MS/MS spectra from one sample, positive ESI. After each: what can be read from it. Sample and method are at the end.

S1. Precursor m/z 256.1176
256.1181: 100 (precursor)
238.1075: 14 (C12H16NO4+ (loss of H2O))
238.0701: 12
229.0853: 26
219.2097: 12
214.1068: 15 (C10H16NO4+ (loss of C2H2O))
211.0742: 12
197.0802: 27 (C10H13O4+ (loss of C2H5NO))
196.0964: 18 (C10H14NO3+ (loss of C2H4O2))
179.0703: 27 (C10H11O3+ (loss of C2H7NO2))
178.0857: 12 (C10H12NO2+ (loss of C2H6O3))
163.0726: 13
153.0542: 12 (C8H9O3+)
151.0746: 30 (C9H11O2+)
151.0384: 15 (C8H7O3+)
135.1162: 11 (C10H15+)
121.1006: 12 (C9H13+)
113.0595: 21 (C6H9O2+)
111.0802: 12 (C7H11O+)
109.1009: 16 (C8H13+)
101.0595: 26 (C5H9O2+)
97.0647: 14 (C6H9O+)
95.0851: 21 (C7H11+)
95.0489: 16 (C6H7O+)
93.0698: 14 (C7H9+)
83.0854: 26 (C6H11+)
83.0490: 14 (C5H7O+)
81.0698: 24 (C6H9+)
79.0540: 12 (C6H7+)
71.0854: 17 (C5H11+)
69.0699: 24 (C5H9+)
69.0335: 12 (C4H5O+)
67.0543: 17 (C5H7+)
60.0445: 14 (C2H6NO+)
57.0701: 27 (C4H9+)
55.0545: 13 (C4H7+)
-> Ion formula probably C12H18NO5+. (p = 0.87). RT = 1.1 min

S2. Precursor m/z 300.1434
300.1436: 83 (precursor)
266.0649: 3
259.0583: 28
254.0662: 8
253.0712: 7
231.0644: 6
217.0086: 5
186.1122: 100 (C9H16NO3+)
168.1016: 39 (C9H14NO2+)
142.0860: 7 (C7H12NO2+)
136.0618: 11
126.0549: 5 (C6H8NO2+)
123.1165: 6 (C9H15+)
121.1012: 5 (C9H13+)
116.0704: 45 (C5H10NO2+)
109.1005: 5 (C8H13+)
107.0856: 3
104.0706: 9 (C4H10NO2+)
101.0596: 6 (C5H9O2+)
100.0755: 21 (C5H10NO+)
98.0599: 39 (C5H8NO+)
97.1010: 8 (C7H13+)
97.0282: 6 (C5H5O2+)
95.0852: 10 (C7H11+)
87.0439: 23 (C4H7O2+)
86.0962: 16 (C5H12N+)
86.0597: 10 (C4H8NO+)
83.0853: 6 (C6H11+)
81.0696: 9 (C6H9+)
71.0854: 6 (C5H11+)
70.0650: 7 (C4H8N+)
69.0699: 6 (C5H9+)
67.0542: 5 (C5H7+)
62.0601: 6 (C2H8NO+)
57.0701: 8 (C4H9+)
55.0545: 5 (C4H7+)
-> Composition C14H22NO6+; not identified further. (p = 0.93). RT = 0.9 min

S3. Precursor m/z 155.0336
155.0337: 14 (precursor)
137.0594: 8
137.0231: 34 (C7H5O3+ (loss of H2O))
131.9740: 14
127.0387: 21 (C6H7O3+ (loss of CO))
113.9634: 26
110.0315: 5
109.0645: 5
109.0282: 100 (C6H5O2+ (loss of CH2O2))
95.0489: 10
90.9475: 4
81.0697: 5
81.0333: 40 (C5H5O+ (loss of C2H2O3))
72.9370: 10
71.0127: 4 (C3H3O2+ (loss of C4H4O2))
67.0542: 6 (C5H7+ (loss of C2O4))
53.0388: 7 (C4H5+)
-> Composition C7H7O4+; not identified further. (p = 1.00). RT = 1.0 min

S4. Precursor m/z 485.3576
485.3573: 99 (precursor)
385.2688: 11 (C20H37N2O5+)
302.1954: 15 (C15H28NO5+)
202.1071: 9 (C9H16NO4+)
185.1729: 5
184.1692: 58 (C11H22NO+)
128.1066: 6 (C7H14NO+)
123.1165: 6 (C9H15+)
102.0911: 100 (C5H12NO+)
84.0805: 7 (C5H10N+)
-> C26H49N2O6+; most likely C26H48N2O6 as [M+H]+. No structure assigned. Class: Piperidines. (p = 0.98). RT = 0.9 min.
Chance of each structure for C26H48N2O6 [M+H]+: 49% CC1(C)CC(OC(=O)CCC(=O)OC2CC(C)(C)N(CCO)C(C)(C)C2)CC(C)(C)N1CCO; 5% CCON1C(C)(C)CC(OC(=O)CCC(=O)OC2CC(C)(C)N(OCC)C(C)(C)C2)CC1(C)C; 46% none of these

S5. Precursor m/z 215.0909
215.0909: 28 (precursor)
197.0804: 19 (C10H13O4+ (loss of H2O))
179.0698: 15 (C10H11O3+ (loss of 2 H2O))
173.1000: 8
173.0442: 5 (C7H9O5+ (loss of C3H6))
172.0964: 53
165.0907: 3
156.0734: 4
155.0698: 100 (C8H11O3+ (loss of C2H4O2))
155.0336: 41 (C7H7O4+ (loss of C3H8O))
151.0746: 16 (C9H11O2+ (loss of CH2O2 + H2O))
141.0544: 5 (C7H9O3+ (loss of C3H6O2))
139.0724: 8
137.0594: 12 (C8H9O2+ (loss of C2H6O3))
137.0231: 11 (C7H5O3+ (loss of C3H10O2))
127.0388: 3
123.0802: 5 (C8H11O+ (loss of C2H4O4))
113.0594: 3
111.0801: 3
109.0282: 15 (C6H5O2+)
95.0853: 3
95.0489: 5 (C6H7O+)
93.0697: 4
86.0962: 5
85.0646: 6 (C5H9O+)
81.0333: 6 (C5H5O+)
67.0542: 4
57.0700: 6 (C4H9+)
-> C10H15O5+; most likely C10H14O5 as [M+H]+. No structure assigned. (p = 0.93). RT = 0.9 min

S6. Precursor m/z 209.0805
209.0801: 14 (precursor)
192.0739: 6
191.0699: 100 (C11H11O3+ (loss of H2O))
176.0702: 9
176.0464: 17 (C10H8O3+•)
173.0592: 6 (C11H9O2+ (loss of 2 H2O))
167.0698: 7 (C9H11O3+ (loss of C2H2O))
163.0750: 21 (C10H11O2+ (loss of CH2O2))
151.0387: 10 (C8H7O3+ (loss of C3H6O))
149.0594: 3
149.0231: 8 (C8H5O3+ (loss of C3H8O))
148.0748: 4
148.0390: 8
147.0802: 9 (C10H11O+ (loss of CH2O3))
145.0645: 5 (C10H9O+ (loss of CH2O2 + H2O))
135.0802: 4
124.0731: 3
121.0645: 27 (C8H9O+ (loss of C3H4O3))
113.0594: 4
91.0540: 6 (C7H7+)
84.9595: 7
-> Composition C11H13O4+; not identified further. (p = 1.00). RT = 1.1 min

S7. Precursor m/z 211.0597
211.0595: 18 (precursor)
193.0491: 9 (C10H9O4+ (loss of H2O))
166.0578: 4
165.0542: 100 (C9H9O3+ (loss of CH2O2))
152.0461: 3
151.0387: 7 (C8H7O3+ (loss of C2H4O2))
137.0594: 4
133.0281: 4
123.0438: 3
121.0645: 11 (C8H9O+ (loss of C2H2O4))
57.0701: 8
-> C10H11O5+; most likely C10H10O5 as [M+H]+. No structure assigned. (p = 0.88). RT = 1.0 min

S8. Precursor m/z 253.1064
253.1044: 37 (precursor)
236.0964: 9
235.0956: 100 (C13H15O4+ (loss of H2O))
217.0849: 32 (C13H13O3+ (loss of 2 H2O))
212.1275: 55
211.0603: 18 (C10H11O5+ (loss of C3H6))
195.0642: 14 (C10H11O4+ (loss of C3H6O))
193.0852: 28 (C11H13O3+ (loss of C2H4O2))
193.0491: 9 (C10H9O4+ (loss of C3H8O))
192.0643: 35
191.0688: 9
189.0907: 37 (C12H13O2+ (loss of CH2O2 + H2O))
188.0703: 8
175.0750: 69 (C11H11O2+ (loss of C2H6O3))
165.0657: 11
151.0388: 7 (C8H7O3+)
147.0435: 8 (C9H7O2+)
137.0590: 10 (C8H9O2+)
133.1009: 8 (C10H13+)
123.0793: 7 (C8H11O+)
121.0643: 7 (C8H9O+)
119.0853: 7 (C9H11+)
109.1010: 11 (C8H13+)
105.0696: 7 (C8H9+)
99.0440: 10 (C5H7O2+)
97.1008: 9 (C7H13+)
95.0854: 16 (C7H11+)
83.0853: 7 (C6H11+)
83.0490: 7 (C5H7O+)
81.0698: 16 (C6H9+)
74.0964: 17
71.0488: 7 (C4H7O+)
70.0651: 10
69.0698: 12 (C5H9+)
67.0541: 9 (C5H7+)
57.0700: 9 (C4H9+)
-> C13H17O5+; most likely C13H16O5 as [M+H]+. No structure assigned. (p = 0.94). RT = 1.1 min

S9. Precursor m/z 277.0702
277.0699: 34 (precursor)
261.0751: 11
260.0632: 10
259.0595: 100 (C14H11O5+ (loss of H2O))
258.0841: 5
253.8800: 4
237.0730: 17
236.0891: 7
235.1688: 5
235.0951: 4
235.0592: 5 (C12H11O5+ (loss of C2H2O))
234.0836: 4
233.0804: 49 (C13H13O4+ (loss of CO2))
232.0680: 8
231.0648: 93 (C13H11O4+ (loss of CH2O2))
217.0845: 8
205.0854: 21 (C12H13O3+ (loss of C2O3))
203.0698: 44 (C12H11O3+ (loss of C2H2O3))
190.0623: 4
177.0907: 8 (C11H13O2+ (loss of C3O4))
175.0748: 10 (C11H11O2+)
163.1475: 7
161.1321: 5
159.0915: 5
149.1325: 5
135.1164: 6
133.1012: 5
121.1010: 7
109.1011: 4
107.0854: 6
105.0698: 4
95.0852: 5
93.0698: 8 (C7H9+)
81.0697: 9 (C6H9+)
79.0542: 4 (C6H7+)
67.0541: 6 (C5H7+)
-> C14H13O6+; most likely C14H12O6 as [M+H]+. No structure assigned. (p = 0.95). RT = 0.9 min

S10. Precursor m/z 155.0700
155.0698: 100 (precursor)
137.0594: 12 (C8H9O2+ (loss of H2O))
137.0230: 19
131.9739: 5
127.0386: 15 (C6H7O3+ (loss of C2H4))
113.9634: 12
110.0314: 5
109.0645: 10 (C7H9O+ (loss of CH2O2))
109.0281: 90 (C6H5O2+ (loss of C2H6O))
95.0489: 18 (C6H7O+ (loss of C2H4O2))
81.0697: 10 (C6H9+ (loss of C2H2O3))
81.0333: 41 (C5H5O+ (loss of C3H6O2))
72.9370: 5
71.0126: 4 (C3H3O2+ (loss of C5H8O))
67.0542: 5 (C5H7+ (loss of C3H4O3))
53.0388: 7 (C4H5+)
-> Composition C8H11O3+; not identified further. (p = 0.99). RT = 0.8 min

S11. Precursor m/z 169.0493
169.0491: 100 (precursor)
152.0702: 1
151.0741: 1
151.0387: 12 (C8H7O3+ (loss of H2O))
137.0231: 1
127.0387: 3 (C6H7O3+ (loss of C2H2O))
124.0470: 1
123.0800: 1
123.0438: 27 (C7H7O2+ (loss of CH2O2))
110.0599: 1
109.0282: 8 (C6H5O2+ (loss of C2H4O2))
107.0490: 4 (C7H7O+ (loss of CH2O3))
105.0333: 2 (C7H5O+ (loss of CH2O2 + H2O))
95.0489: 5 (C6H7O+ (loss of C2H2O3))
83.0489: 1
81.0697: 1
81.0333: 5 (C5H5O+ (loss of C3H4O3))
79.0541: 16 (C6H7+ (loss of C2H2O4))
67.0542: 1 (C5H7+)
53.0388: 1
-> Composition C8H9O4+; not identified further. (p = 1.00). RT = 0.8 min

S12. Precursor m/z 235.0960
235.0960: 100 (precursor)
218.0891: 7
217.0848: 97 (C13H13O3+ (loss of H2O))
217.0494: 7
211.9411: 7
208.0135: 4
207.0646: 22 (C11H11O4+ (loss of C2H4))
194.0784: 11
193.9297: 7
193.0491: 8 (C10H9O4+ (loss of C3H6))
191.1050: 4
191.0698: 45 (C11H11O3+ (loss of C2H4O))
190.0978: 6
189.0904: 37 (C12H13O2+ (loss of CH2O2))
185.0593: 14 (C12H9O2+ (loss of CH6O2))
181.0851: 4 (C10H13O3+ (loss of C3H2O))
179.1062: 5 (C11H15O2+ (loss of C2O2))
175.0746: 29 (C11H11O2+ (loss of C2H4O2))
174.0675: 9
173.0546: 4
161.0956: 17 (C11H13O+ (loss of C2H2O3))
161.0591: 5 (C10H9O2+ (loss of C3H6O2))
158.0598: 41
155.0698: 4
151.0387: 5 (C8H7O3+ (loss of C5H8O))
147.0794: 4 (C10H11O+ (loss of C3H4O3))
146.0597: 6
135.0800: 3
123.0437: 4
120.0806: 6
113.9633: 4
109.0282: 6 (C6H5O2+)
101.0595: 5 (C5H9O2+)
95.0855: 4 (C7H11+)
95.0491: 4 (C6H7O+)
81.0697: 4 (C6H9+)
-> C13H15O4+; most likely C13H14O4 as [M+H]+. No structure assigned. (p = 0.95). RT = 0.8 min

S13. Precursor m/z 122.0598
122.0599: 100 (precursor)
105.0697: 3
105.0332: 11 (C7H5O+ (loss of NH3))
103.0542: 4
96.0442: 3 (C5H6NO+ (loss of C2H2))
95.0853: 4
95.0489: 28 (C6H7O+ (loss of HCN))
94.0650: 51 (C6H8N+ (loss of CO))
93.0697: 12
93.0333: 3 (C6H5O+ (loss of CH3N))
91.0542: 5
81.0697: 6
80.0493: 11 (C5H6N+ (loss of C2H2O))
79.0541: 9 (C6H7+ (loss of HNCO))
67.0542: 23 (C5H7+ (loss of C2HNO))
65.0386: 9 (C5H5+ (loss of C2H3NO))
55.0180: 2
53.0388: 3 (C4H5+ (loss of C3H3NO))
-> Composition C7H8NO+; not identified further. (p = 1.00). RT = 1.1 min.
Chance of each structure for C7H9NO2 [M+H-H2O]+: 22% Gabaculine, NC1C=CC=C(C(=O)O)C1; 10% 4-[amino(hydroxy)methyl]phenol, NC(O)c1ccc(O)cc1; 68% none of these

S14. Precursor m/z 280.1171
280.1176: 13 (precursor)
219.0648: 21 (C12H11O4+ (loss of C2H7NO))
208.0963: 100 (C11H14NO3+ (loss of C3H4O2))
205.0858: 12 (C12H13O3+ (loss of C2H5NO2))
202.0858: 13 (C12H12NO2+ (loss of C2H6O3))
192.0650: 29 (C10H10NO3+ (loss of C4H8O2))
189.0907: 19 (C12H13O2+ (loss of C2H5NO3))
187.0751: 27 (C12H11O2+ (loss of C2H7NO3))
179.0697: 13 (C10H11O3+)
178.0851: 11 (C10H12NO2+)
176.0701: 65 (C10H10NO2+)
163.0748: 11 (C10H11O2+)
161.0955: 25 (C11H13O+)
161.0592: 47 (C10H9O2+)
159.0800: 17 (C11H11O+)
158.0597: 15 (C10H8NO+)
151.0750: 15 (C9H11O2+)
149.0231: 18 (C8H5O3+)
148.0753: 21 (C9H10NO+)
148.0616: 13
148.0390: 40 (C8H6NO2+)
141.0694: 11 (C11H9+)
135.0801: 14 (C9H11O+)
133.0644: 39 (C9H9O+)
131.0851: 15 (C10H11+)
123.1165: 18 (C9H15+)
120.0805: 12 (C8H10N+)
109.1010: 29 (C8H13+)
107.0489: 12 (C7H7O+)
105.0697: 21 (C8H9+)
97.1010: 13 (C7H13+)
95.0853: 44 (C7H11+)
83.0853: 14 (C6H11+)
81.0697: 44 (C6H9+)
69.0698: 15 (C5H9+)
67.0542: 29 (C5H7+)
-> C14H18NO5+; most likely C14H17NO5 as [M+H]+. No structure assigned. (p = 0.77). RT = 0.9 min.
Chance of each structure for C14H17NO5 [M+H]+: 43% C=C1C(O)C2(C(=O)N1OC)C(=CCC)C=CC(=O)C2O; 7% CCC=C1C=CC(=O)C(O)C12C(=O)N(OC)C1(C)OC21; 50% none of these

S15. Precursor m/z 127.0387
127.0388: 100 (precursor)
110.0313: 2
109.0646: 5
109.0282: 43 (C6H5O2+ (loss of H2O))
99.0439: 3 (C5H7O2+ (loss of CO))
85.0646: 7
85.0507: 2
85.0282: 3 (C4H5O2+ (loss of C2H2O))
83.0490: 2 (C5H7O+ (loss of CO2))
82.0651: 2
82.0367: 2
81.0698: 23
81.0334: 51 (C5H5O+ (loss of CH2O2))
79.0541: 3
71.0491: 2
69.0335: 2 (C4H5O+ (loss of C2H2O2))
67.0542: 3
53.0388: 6 (C4H5+ (loss of C2H2O3))
-> Composition C6H7O3+; not identified further. (p = 1.00). RT = 1.1 min

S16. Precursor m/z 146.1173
146.1171: 8 (precursor)
129.0696: 7
124.0150: 6
122.0191: 7
119.0854: 17
119.0682: 7
119.0489: 10
118.0649: 88
117.0699: 8
105.0696: 11
103.0539: 6
100.1118: 11 (C6H14N+ (loss of CH2O2))
100.0755: 22 (C5H10NO+ (loss of C2H6O))
91.0541: 28
87.0996: 5
86.0962: 100 (C5H12N+ (loss of C2H4O2))
85.0281: 6
84.0807: 6 (C5H10N+ (loss of C2H6O2))
81.0697: 10 (C6H9+ (loss of CH7NO2))
72.0806: 17 (C4H10N+ (loss of C3H6O2))
69.0335: 6 (C4H5O+ (loss of C3H11NO))
56.9650: 7
-> Composition C7H16NO2+; not identified further. (p = 0.99). RT = 0.9 min

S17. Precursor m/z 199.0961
199.0960: 100 (precursor)
182.0890: 6
181.0854: 44 (C10H13O3+ (loss of H2O))
180.1014: 10
171.1011: 3 (C9H15O3+ (loss of CO))
163.0749: 27 (C10H11O2+ (loss of 2 H2O))
158.9609: 3
157.0491: 54 (C7H9O4+ (loss of C3H6))
156.1017: 4
154.0943: 7
153.0906: 63 (C9H13O2+ (loss of CH2O2))
146.9612: 3
142.0495: 18
139.0751: 12 (C8H11O2+ (loss of C2H4O2))
139.0386: 18 (C7H7O3+ (loss of C3H8O))
138.0909: 3
137.0594: 3 (C8H9O2+ (loss of C2H6O2))
135.0802: 15 (C9H11O+ (loss of CH2O2 + H2O))
128.9504: 5
125.0959: 3 (C8H13O+ (loss of C2H2O3))
125.0594: 14 (C7H9O2+ (loss of C3H6O2))
125.0230: 23 (C6H5O3+ (loss of C4H10O))
121.0646: 6 (C8H9O+ (loss of C2H6O3))
115.0387: 6 (C5H7O3+ (loss of C5H8O))
111.0801: 7 (C7H11O+ (loss of C3H4O3))
111.0438: 11 (C6H7O2+ (loss of C4H8O2))
107.0853: 9 (C8H11+ (loss of C2H4O4))
100.0392: 4
97.0647: 3 (C6H9O+)
97.0281: 7 (C5H5O2+)
95.0852: 3 (C7H11+)
95.0488: 3 (C6H7O+)
93.0697: 6 (C7H9+)
83.0126: 4 (C4H3O2+)
71.0490: 3 (C4H7O+)
57.0700: 3 (C4H9+)
-> C10H15O4+; most likely C10H14O4 as [M+H]+. No structure assigned. (p = 0.97). RT = 0.9 min

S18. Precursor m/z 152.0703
152.0701: 61 (precursor)
136.0391: 24 (C7H6NO2+ (loss of CH4))
135.0800: 10
135.0440: 12 (C8H7O2+ (loss of NH3))
134.0598: 7 (C8H8NO+ (loss of H2O))
129.9786: 6
125.0957: 5
125.0706: 9
125.0594: 12 (C7H9O2+ (loss of HCN))
125.0231: 23
123.0437: 8 (C7H7O2+ (loss of CH3N))
111.9681: 9
111.0801: 6
111.0438: 48 (C6H7O2+ (loss of C2H3N))
110.0598: 100 (C6H8NO+ (loss of C2H2O))
109.0758: 7
109.0646: 6 (C7H9O+ (loss of HNCO))
107.0853: 20
107.0600: 4
107.0490: 14 (C7H7O+ (loss of CH3NO))
105.0698: 6
97.0646: 6 (C6H9O+ (loss of C2HNO))
97.0282: 6 (C5H5O2+ (loss of C3H5N))
97.0094: 4
95.0854: 5
95.0489: 9 (C6H7O+ (loss of C2H3NO))
93.0697: 10 (C7H9+ (loss of CHNO2))
88.0230: 8
88.0040: 6
84.0554: 4
83.0490: 14 (C5H7O+ (loss of C3H3NO))
83.0126: 5 (C4H3O2+ (loss of C4H7N))
81.0697: 9 (C6H9+ (loss of C2HNO2))
81.0333: 6 (C5H5O+ (loss of C3H5NO))
79.0541: 17 (C6H7+ (loss of C2H3NO2))
67.0542: 17 (C5H7+ (loss of C3H3NO2))
-> Composition C8H10NO2+; not identified further. (p = 1.00). RT = 0.8 min

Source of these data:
Instrument: Q Exactive
Study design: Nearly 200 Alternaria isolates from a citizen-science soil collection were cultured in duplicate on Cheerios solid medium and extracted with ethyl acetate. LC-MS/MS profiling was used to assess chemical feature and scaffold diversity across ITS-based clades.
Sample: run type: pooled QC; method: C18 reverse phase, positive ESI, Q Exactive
Title: Chemical and Genetic Fungal Diversity
Repository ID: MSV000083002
